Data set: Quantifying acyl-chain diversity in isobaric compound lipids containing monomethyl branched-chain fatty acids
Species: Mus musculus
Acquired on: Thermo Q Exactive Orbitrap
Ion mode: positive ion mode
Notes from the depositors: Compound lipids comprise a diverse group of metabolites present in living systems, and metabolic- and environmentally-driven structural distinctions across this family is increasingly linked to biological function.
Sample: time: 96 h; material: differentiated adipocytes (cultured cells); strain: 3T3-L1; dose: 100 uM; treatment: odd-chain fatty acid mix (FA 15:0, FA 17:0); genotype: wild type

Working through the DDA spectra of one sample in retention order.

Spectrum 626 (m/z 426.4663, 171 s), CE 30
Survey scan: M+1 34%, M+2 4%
59.049|4% "C3H7O+"
87.044|1%
101.059|3%
142.158|1% "C9H20N+"
171.138|1%
186.221|1% "C12H28N+"
326.340|1% "C21H44NO+"
368.387|1% "C24H50NO+ (C4H10 lost)"
370.402|1% "C24H52NO+ (C4H8 lost)"
426.465|100% "C28H60NO+ precursor"
-> Likely formula C28H60NO ([M]+, ion C28H60NO+).
Candidates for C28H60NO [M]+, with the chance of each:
- 20% CCCC[N+](CCCC)(CCCC)CCCCCCCCCCCCCCCCO (in silico)
- 80% not listed

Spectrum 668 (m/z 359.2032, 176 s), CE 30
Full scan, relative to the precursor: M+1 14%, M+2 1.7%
177.088|100% "C7H9N6+"
207.098|33% "C7H15N2O5+"
253.140|3%
-> The ion is C14H27N6O5+. Class: Organonitrogen compounds.
Candidates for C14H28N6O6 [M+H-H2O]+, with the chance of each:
- 30% COCN(CO)c1nc(N(COC)COC)nc(N(COC)COC)n1
- 70% not listed

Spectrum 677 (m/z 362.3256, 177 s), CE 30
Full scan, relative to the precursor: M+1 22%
88.076|2% "C4H10NO+"
92.008|6%
93.912|2%
102.091|2% "C5H12NO+"
132.102|3% "C6H14NO2+"
212.237|3% "C14H30N+"
256.263|27% "C16H34NO+"
300.289|43% "C18H38NO2+ (C2H6O2 lost)"
344.317|3%
362.326|100% "C20H44NO4+ precursor"
-> Likely formula C20H43NO4 ([M+H]+, ion C20H44NO4+). Class: Organonitrogen compounds.
Candidates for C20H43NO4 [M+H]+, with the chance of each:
- 36% CCCCCCCCCCCCN(CCOCCO)CCOCCO
- 64% not listed

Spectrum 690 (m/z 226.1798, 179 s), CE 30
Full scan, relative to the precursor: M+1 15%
81.070|30% "C6H9+"
83.085|32% "C6H11+"
95.085|21% "C7H11+"
97.101|24% "C7H13+"
107.085|15% "C8H11+"
121.101|19% "C9H13+"
163.148|42% "C12H19+ (CH5NO2 lost)"
180.174|84% "C12H22N+ (CH2O2 lost)"
181.158|21% "C12H21O+ (CH3NO lost)"
226.179|100% "C13H24NO2+ precursor"
-> The ion is C13H24NO2+.

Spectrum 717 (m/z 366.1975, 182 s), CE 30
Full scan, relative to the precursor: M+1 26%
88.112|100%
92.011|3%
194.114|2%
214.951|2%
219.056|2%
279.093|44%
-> Not annotated.

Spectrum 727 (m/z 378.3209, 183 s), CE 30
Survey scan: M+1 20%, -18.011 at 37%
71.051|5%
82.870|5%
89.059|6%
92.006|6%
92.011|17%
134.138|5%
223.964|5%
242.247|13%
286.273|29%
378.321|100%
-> Not annotated.

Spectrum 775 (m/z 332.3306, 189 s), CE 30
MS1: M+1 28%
58.065|13% "C3H8N+"
91.054|29% "C7H7+"
92.010|8%
107.086|3% "C8H11+"
119.085|11% "C9H11+"
144.884|3%
240.268|26% "C16H34N+ (C7H8 lost)"
332.331|100% "C23H42N+ precursor"
-> The ion is C23H42N+. Class: Benzene and substituted derivatives.

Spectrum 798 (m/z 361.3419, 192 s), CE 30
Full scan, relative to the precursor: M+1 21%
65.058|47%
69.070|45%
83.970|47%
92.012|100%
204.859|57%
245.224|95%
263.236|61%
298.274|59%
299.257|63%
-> No annotation.

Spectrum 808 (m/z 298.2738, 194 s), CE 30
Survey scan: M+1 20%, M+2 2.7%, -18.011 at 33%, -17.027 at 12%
57.070|33% "C4H9+"
69.070|80% "C5H9+"
71.085|43% "C5H11+"
81.070|100% "C6H9+"
83.085|72% "C6H11+"
92.008|34%
95.085|69% "C7H11+"
97.101|75% "C7H13+"
109.101|42% "C8H13+"
245.227|44%
-> The ion is C18H36NO2+.

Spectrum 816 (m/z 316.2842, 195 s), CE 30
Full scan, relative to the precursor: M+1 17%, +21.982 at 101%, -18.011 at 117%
55.054|56% "C4H7+"
57.070|75% "C4H9+"
69.070|94% "C5H9+"
71.085|65% "C5H11+"
81.070|89% "C6H9+"
83.085|100% "C6H11+"
95.085|85% "C7H11+"
97.101|65% "C7H13+"
106.086|73%
232.928|53%
-> The ion is C18H38NO3+. Class: Fatty Acyls.

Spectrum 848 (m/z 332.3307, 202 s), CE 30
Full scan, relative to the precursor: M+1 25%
58.065|14% "C3H8N+"
77.883|1%
91.054|42% "C7H7+"
95.085|2% "C7H11+"
119.085|2% "C9H11+"
178.025|2%
203.162|2%
240.268|27% "C16H34N+ (C7H8 lost)"
327.769|2%
332.331|100% "C23H42N+ precursor"
-> The ion is C23H42N+. Class: Benzene and substituted derivatives.

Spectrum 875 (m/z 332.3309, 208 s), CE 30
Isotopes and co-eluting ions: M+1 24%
58.065|9% "C3H8N+"
77.071|2%
91.054|36% "C7H7+"
119.085|2% "C9H11+"
240.269|25% "C16H34N+ (C7H8 lost)"
332.331|100% "C23H42N+ precursor"
-> The ion is C23H42N+. Class: Benzene and substituted derivatives.

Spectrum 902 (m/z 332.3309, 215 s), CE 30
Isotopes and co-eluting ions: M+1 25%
58.065|11% "C3H8N+"
91.054|33% "C7H7+"
92.011|4%
119.085|3% "C9H11+"
146.113|3%
172.884|3%
240.269|28% "C16H34N+ (C7H8 lost)"
332.331|100% "C23H42N+ precursor"
-> The ion is C23H42N+.

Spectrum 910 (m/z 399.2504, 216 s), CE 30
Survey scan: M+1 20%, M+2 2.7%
57.070|100% "C4H9+ from *CCCC"
71.085|37% "C5H11+"
83.085|33% "C6H11+"
85.101|37% "C6H13+"
101.059|24% "C5H9O2+"
101.096|44% "C6H13O+ from *CCOCCCC"
111.044|32% "C6H7O2+"
129.054|31% "C6H9O3+"
199.073|92% "C6H16O5P+"
299.160|23% "C12H28O6P+ from *OP(=O)(OCCOCCCC)OCCOCCCC"
-> C18H39O7P, seen as [M+H]+; assigned to Tri(butoxyethyl)phosphate, CCCCOCCOP(=O)(OCCOCCCC)OCCOCCCC.
Candidates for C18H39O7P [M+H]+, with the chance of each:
- 96% Tri(butoxyethyl)phosphate, CCCCOCCOP(=O)(OCCOCCCC)OCCOCCCC
- 4% not listed

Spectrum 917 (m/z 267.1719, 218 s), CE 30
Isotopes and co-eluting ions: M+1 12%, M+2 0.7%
98.984|100% "H4O4P+"
155.046|4%
-> C12H27O4P, seen as [M+H]+; assigned to Tributyl phosphate, CCCCOP(=O)(OCCCC)OCCCC. Class: Organic phosphoric acids and derivatives.
Candidates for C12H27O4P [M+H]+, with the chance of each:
- 90% Tributyl phosphate, CCCCOP(=O)(OCCCC)OCCCC
- 10% not listed

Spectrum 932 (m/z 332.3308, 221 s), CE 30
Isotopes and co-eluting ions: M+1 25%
58.065|11% "C3H8N+"
73.025|3%
91.054|34% "C7H7+"
92.010|3%
121.045|3%
233.282|3%
240.268|23% "C16H34N+ (C7H8 lost)"
258.241|3%
264.174|3%
332.331|100% "C23H42N+ precursor"
-> Benzyl-dimethyl-tetradecylammonium, CCCCCCCCCCCCCC[N+](C)(C)Cc1ccccc1 or a close isomer (C23H42N, [M]+). Class: Benzene and substituted derivatives.
Candidates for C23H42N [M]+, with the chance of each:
- 94% Benzyl-dimethyl-tetradecylammonium, CCCCCCCCCCCCCC[N+](C)(C)Cc1ccccc1
- 6% not listed

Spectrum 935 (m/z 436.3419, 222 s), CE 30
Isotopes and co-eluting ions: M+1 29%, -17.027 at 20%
57.070|10% "C4H9+"
71.085|14% "C5H11+"
149.023|100% "C8H5O3+"
166.179|5%
167.034|14% "C8H7O4+"
238.186|6%
241.049|5%
254.758|5%
378.300|5% "C23H40NO3+ (C3H6O lost)"
421.694|6%
-> Likely formula C26H42O4 ([M+NH4]+, ion C26H46NO4+). Class: Benzene and substituted derivatives.
Candidates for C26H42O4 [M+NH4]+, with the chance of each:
- 11% Dinonyl phthalate, CCCCCCCCCOC(=O)c1ccccc1C(=O)OCCCCCCCCC
- 5% Octyl decyl phthalate, CCCCCCCCCCOC(=O)c1ccccc1C(=O)OCCCCCCCC
- 4% 1-O-heptyl 2-O-undecyl benzene-1,2-dicarboxylate, CCCCCCCCCCCOC(=O)c1ccccc1C(=O)OCCCCCCC
- 3% bis(2-ethylheptyl) benzene-1,2-dicarboxylate, CCCCCC(CC)COC(=O)c1ccccc1C(=O)OCC(CC)CCCCC
- 77% not listed

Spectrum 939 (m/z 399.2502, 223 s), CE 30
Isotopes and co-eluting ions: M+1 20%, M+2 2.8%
55.054|21% "C4H7+"
57.070|100% "C4H9+ from *CCCC"
71.086|25% "C5H11+"
83.085|40% "C6H11+"
101.060|20% "C5H9O2+"
101.096|62% "C6H13O+ from *CCOCCCC"
111.044|22% "C6H7O2+"
129.055|26% "C6H9O3+"
143.010|25% "C2H8O5P+"
199.072|91% "C6H16O5P+"
-> C18H39O7P, seen as [M+H]+; assigned to Tri(butoxyethyl)phosphate, CCCCOCCOP(=O)(OCCOCCCC)OCCOCCCC. Class: Organic phosphoric acids and derivatives.
Candidates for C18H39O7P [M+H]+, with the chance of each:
- 95% Tri(butoxyethyl)phosphate, CCCCOCCOP(=O)(OCCOCCCC)OCCOCCCC
- 5% not listed

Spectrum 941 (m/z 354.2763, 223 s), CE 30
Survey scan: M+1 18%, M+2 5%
88.112|100% "C5H14N+"
-> The ion is C19H41KNO2+. Another ion of the same compound would help confirm this.

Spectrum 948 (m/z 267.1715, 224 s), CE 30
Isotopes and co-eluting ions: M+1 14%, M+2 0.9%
98.984|100% "H4O4P+"
155.046|6% "C4H12O4P+"
-> C12H27O4P, seen as [M+H]+; assigned to Tributyl phosphate, CCCCOP(=O)(OCCCC)OCCCC. Class: Organic phosphoric acids and derivatives.
Candidates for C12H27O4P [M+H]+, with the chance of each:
- 91% Tributyl phosphate, CCCCOP(=O)(OCCCC)OCCCC
- 9% not listed
